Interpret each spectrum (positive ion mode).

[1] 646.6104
strong (>30%): 264.2686 [C18H34N+]
medium (5-30%): 252.2685 [C17H34N+] 282.2792 [C18H36NO+] 628.6031 [C42H78NO2+ (loss of H2O)]
weak (<5%): 95.0856 646.6137 [C42H80NO3+ (precursor)]
Head-group and chain ions give ceramide: Cer 18:1;O2/24:2, C42H79NO3, [M+H]+. RT = 3601 s

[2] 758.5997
strong (>30%): 184.0732 [C5H15NO4P+] 366.3082 367.3149 368.3239 369.3271 617.5864 [C41H77O3+]
medium (5-30%): 95.0856 [C7H11+] 97.1012 [C7H13+] 109.1012 [C8H13+] 111.1168 [C8H15+] 307.2993 [C21H39O+] 365.3048 [C23H41O3+] 390.2764 [C20H41NO4P+] 391.2797 392.2880 393.3008 [C24H41O4+] 394.3371 395.3424
weak (<5%): 121.1011 [C9H13+] 123.1169 [C9H15+] 125.1327 [C9H17+] 135.1168 294.3142 336.3262 340.2931
Formula only (level 4): ion C43H85NO7P+; adduct uncertain. RT = 3618 s

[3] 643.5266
strong (>30%): 95.0856 [C7H11+] 119.0855 [C9H11+] 121.1011 [C9H13+] 133.1011 [C10H13+] 175.1480 [C13H19+] 189.1635 [C14H21+] 203.1793 [C15H23+] 269.2262 [C20H29+] 287.2368 [C20H31O+] 339.2892 [C21H39O3+]
medium (5-30%): 91.0542 [C7H7+] 93.0700 [C7H9+] 97.1012 [C7H13+] 105.0699 [C8H9+] 107.0856 [C8H11+] 109.1012 [C8H13+] 123.1168 [C9H15+] 131.0854 [C10H11+] 135.1167 [C10H15+] 145.1012 [C11H13+] 147.1168 [C11H15+] 149.1323 [C11H17+] 161.1324 [C12H17+] 163.1480 [C12H19+] 171.1166 [C13H15+] 173.1322 [C13H17+] 185.1324 [C14H17+] 187.1481 [C14H19+] 199.1479 [C15H19+] 201.1637 [C15H21+] 243.2105 [C18H27+] 245.2260 [C18H29+] 259.2420 [C19H31+] 313.2518 [C22H33O+] 551.4824 [C38H63O2+ (loss of C3H8O3)] 643.5297 [C41H71O5+ (precursor)]
C41H71O5+; most likely C41H70O5 as [M+H]+. No structure assigned. Estimated probability 0.99. RT = 3521 s

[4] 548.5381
strong (>30%): 264.2685 [C18H34N+]
medium (5-30%): 252.2685 [C17H34N+] 282.2790 [C18H36NO+]
Cer 18:1;O2/18:0, C36H71NO3, [M+H-H2O]+; ceramide by its class-specific fragments. RT = 3492 s

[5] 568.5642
strong (>30%): 266.2843 [C18H36N+] 284.2948 [C18H38NO+] 550.5552 [C36H72NO2+ (loss of H2O)]
medium (5-30%): 95.0856 [C7H11+] 302.3054 [C18H40NO2+] 532.5454 [C36H70NO+ (loss of 2 H2O)]
weak (<5%): 109.1012 [C8H13+] 254.2840 [C17H36N+]
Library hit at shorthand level: Cer 36:0;O2 | C36H73NO3 | [M+H]+. Compound class: ceramide. RT = 3558 s

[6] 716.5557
strong (>30%): 339.2892 [C21H39O3+]
medium (5-30%): 280.2997 [C19H38N+] 325.2734 [C20H37O3+] 353.3047 [C22H41O3+] 378.2764 [C19H41NO4P+]
weak (<5%): 95.0856 121.1012 135.1168 265.2524
C40H79NO7P+; most likely C40H78NO7P as [M+H]+. No structure assigned. Likely class: Glycerophospholipids. Estimated probability 0.99. RT = 3503 s

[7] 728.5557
strong (>30%): 337.2733 [C21H37O3+] 339.2892 [C21H39O3+]
medium (5-30%): 93.0699 [C7H9+] 95.0855 [C7H11+] 97.1012 [C7H13+] 107.0856 [C8H11+] 109.1012 [C8H13+] 111.1169 [C8H15+] 121.1012 [C9H13+] 123.1168 [C9H15+] 133.1012 [C10H13+] 135.1167 [C10H15+] 149.1323 [C11H17+] 247.2421 [C18H31+] 265.2520 [C18H33O+] 292.2997 [C20H38N+] 294.3153 [C20H40N+] 365.3051 [C23H41O3+] 390.2762 [C20H41NO4P+] 392.2923 [C20H43NO4P+]
weak (<5%): 97.0648 111.0804 [C7H11O+] 119.0852 137.1324 139.1115 147.1168 [C11H15+] 161.1322 163.1481 [C12H19+] 245.2261 263.2363 266.2843 [C18H36N+]
C41H79NO7P+; most likely C41H78NO7P as [M+H]+. No structure assigned. Likely class: Glycerophospholipids. Estimated probability 0.98. RT = 3507 s

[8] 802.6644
strong (>30%): 120.9660 164.0081 184.0731 [C5H15NO4P+] 335.3300 [C23H43O+] 463.2211 661.5508 [C38H78O6P+] 759.5289
medium (5-30%): 91.0541 [C7H7+] 93.0700 [C7H9+] 95.0854 [C7H11+] 97.0648 [C6H9O+] 97.1015 [C7H13+] 107.0859 [C8H11+] 121.1012 [C9H13+] 135.1160 [C10H15+] 145.9977 176.9916 442.3025 473.3024 639.5702 [C43H75O3+] 679.5668 [C38H80O7P+]
weak (<5%): 119.0857 [C9H11+] 133.1015 175.9158 203.1779 455.2936 490.3634 544.8064 713.1235 737.9400 760.6915
[M+H]+ of PC O-38:1, C46H92NO7P (rule-based lipid annotation). RT = 3622 s

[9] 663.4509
strong (>30%): 495.2654 [C30H40O4P+] 551.3285 [C34H48O4P+]
medium (5-30%): 439.2034 [C26H32O4P+] 607.3905 [C38H56O4P+ (loss of C4H8)]
Neutral formula C42H63O4P ([M+H]+); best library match Tris(2,4-di-tert-butylphenyl)phosphate, SMILES CC(C)(C)c1ccc(OP(=O)(Oc2ccc(C(C)(C)C)cc2C(C)(C)C)Oc2ccc(C(C)(C)C)cc2C(C)(C)C)c(C(C)(C)C)c1. RT = 3621 s

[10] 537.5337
strong (>30%): 95.0856 [C7H11+] 109.1012 [C8H13+] 228.2319 [C14H30NO+] 282.2790 [C18H36NO+]
medium (5-30%): 97.1012 [C7H13+] 111.1166 [C8H15+] 123.1168 [C9H15+] 149.0446 254.2467 [C16H32NO+] 265.2536 [C18H33O+] 281.2943 [C18H37N2+] 299.0618 299.3043 [C18H39N2O+] 300.0622
weak (<5%): 130.0866 [C6H12NO2+] 135.1169 137.1328 247.2405 282.0503 310.3125
C34H69N2O2+; most likely C34H68N2O2 as [M+H]+. No structure assigned. Likely class: Fatty Acyls. Estimated probability 0.95. RT = 3555 s

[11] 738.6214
strong (>30%): 264.2684 [C18H34N+] 292.2998 [C20H38N+]
medium (5-30%): 252.2684 [C17H34N+] 280.2997 [C19H38N+] 282.2791 [C18H36NO+] 310.3102 [C20H40NO+]
C44H84NO7+; most likely C44H85NO8 as [M+H-H2O]+. No structure assigned. Estimated probability 0.97. RT = 3490 s

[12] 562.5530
strong (>30%): 264.2687 [C18H34N+] 278.2845 [C19H36N+]
medium (5-30%): 252.2686 [C17H34N+] 266.2844 [C18H36N+] 282.2792 [C18H36NO+] 296.2950 [C19H38NO+]
weak (<5%): 292.3001 [C20H38N+]
Cer 37:1;O2, C37H73NO3, [M+H-H2O]+; ceramide by its class-specific fragments. RT = 3594 s

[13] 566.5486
strong (>30%): 264.2682 [C18H34N+]
medium (5-30%): 252.2683 [C17H34N+] 282.2790 [C18H36NO+] 495.2465
weak (<5%): 548.5301
Level 3: Cer 18:1;O2/18:0 | C36H71NO3 | [M+H]+. Double-bond positions are not determined. RT = 3492 s

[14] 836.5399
strong (>30%): 184.0730 [C5H15NO4P+] 341.3047 [C21H41O3+] 651.5339
medium (5-30%): 91.0543 [C7H7+] 93.0699 [C7H9+] 95.0856 [C7H11+] 97.1011 [C7H13+] 105.0698 [C8H9+] 109.1010 [C8H13+] 117.0693 [C9H9+] 119.0855 [C9H11+] 131.0857 [C10H11+] 133.1013 [C10H13+] 145.1013 [C11H13+] 146.9819 173.1342 185.0774 207.9974 385.2697 [C18H42O6P+]
weak (<5%): 107.0849 [C8H11+] 123.1160 [C9H15+] 135.1158 137.1309 147.1150 159.1154 163.1349 183.1143 241.8862 258.3083 298.3588 326.2743 389.0244 389.1095 633.0424 738.5797
C46H79NO10P+; most likely C46H78NO10P as [M+H]+. No structure assigned. Likely class: Glycerophospholipids. Estimated probability 0.96. RT = 3545 s

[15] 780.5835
strong (>30%): 184.0730 [C5H15NO4P+] 262.2527 [C18H32N+] 388.2919 391.3203 [C25H43O3+]
medium (5-30%): 91.0544 [C7H7+] 93.0698 [C7H9+] 95.0854 [C7H11+] 107.0856 [C8H11+] 109.1010 [C8H13+] 119.0855 [C9H11+] 121.1011 [C9H13+] 133.1008 [C10H13+] 186.0773 245.2270 [C18H29+] 250.2524 [C17H32N+] 264.2688 [C18H34N+] 280.2636 [C18H34NO+] 292.2996 [C20H38N+] 294.3159 [C20H40N+] 295.3188 387.2887 [C25H39O3+] 389.2952 390.2763 [C20H41NO4P+] 392.2918 [C20H43NO4P+] 393.2974 600.5720 [C40H74NO2+]
weak (<5%): 97.1012 [C7H13+] 105.0699 [C8H9+] 123.1167 131.0851 135.1164 [C10H15+] 149.1316 185.0765 394.2986 602.5844 618.5859
Precursor ion composition C45H83NO7P+; no structure assigned. RT = 3506 s

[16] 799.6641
strong (>30%): 184.0732 [C5H15NO4P+]
medium (5-30%): 120.9662 164.0082 185.0769 489.2376 659.5371 [C38H76O6P+] 757.5138
weak (<5%): 307.2997 [C21H39O+]
sphingomyelin; SM 41:2;O2; C46H91N2O6P; [M+H]+. RT = 3510 s

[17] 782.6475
strong (>30%): 264.2684 [C18H34N+]
medium (5-30%): 252.2684 [C17H34N+] 282.2790 [C18H36NO+] 602.5869 [C40H76NO2+] 604.6018 [C40H78NO2+]
weak (<5%): 590.5865
HexCer 18:1;O2/22:1, C46H87NO8, [M+H]+; hexosylceramide by its class-specific fragments. RT = 3611 s

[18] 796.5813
strong (>30%): 264.2684 [C18H34N+] 369.3361 [C23H45O3+] 655.5654 [C43H75O4+]
medium (5-30%): 91.0543 [C7H7+] 93.0701 [C7H9+] 95.0855 [C7H11+] 97.1012 [C7H13+] 105.0699 [C8H9+] 107.0852 [C8H11+] 109.1012 [C8H13+] 111.1170 [C8H15+] 119.0856 [C9H11+] 121.1009 [C9H13+] 123.1167 [C9H15+] 131.0851 [C10H11+] 133.1014 [C10H13+] 146.9816 184.0732 [C5H15NO4P+] 203.1789 [C15H23+] 252.2686 [C17H34N+] 253.2714 265.2715 266.2740 591.5708 [C39H75O3+] 613.5689 [C38H78O3P+] 737.5406
weak (<5%): 117.0695 [C9H9+] 135.1164 [C10H15+] 137.1323 145.1010 [C11H13+] 147.1171 [C11H15+] 149.1313 267.2673 [C18H35O+] 330.2790 [C22H36NO+] 341.3031 616.5862 [C37H78NO5+]
Ion formula C45H83NO8P+; adduct and structure open. Likely class: Glycerophospholipids. Estimated probability 1.00. RT = 3524 s

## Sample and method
Organism or sample type: Mus musculus
Acquired on: LTQ Orbitrap Velos
Preparation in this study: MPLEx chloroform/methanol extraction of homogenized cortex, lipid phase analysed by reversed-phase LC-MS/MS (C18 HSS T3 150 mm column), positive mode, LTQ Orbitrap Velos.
Strain: C57BL/6J
Method: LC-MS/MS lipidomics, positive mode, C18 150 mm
Treatment: West Nile virus E218A mutant
Material: brain cortex
Time: 2 days
Extract: MPLEx chloroform/methanol, lipid phase
Project: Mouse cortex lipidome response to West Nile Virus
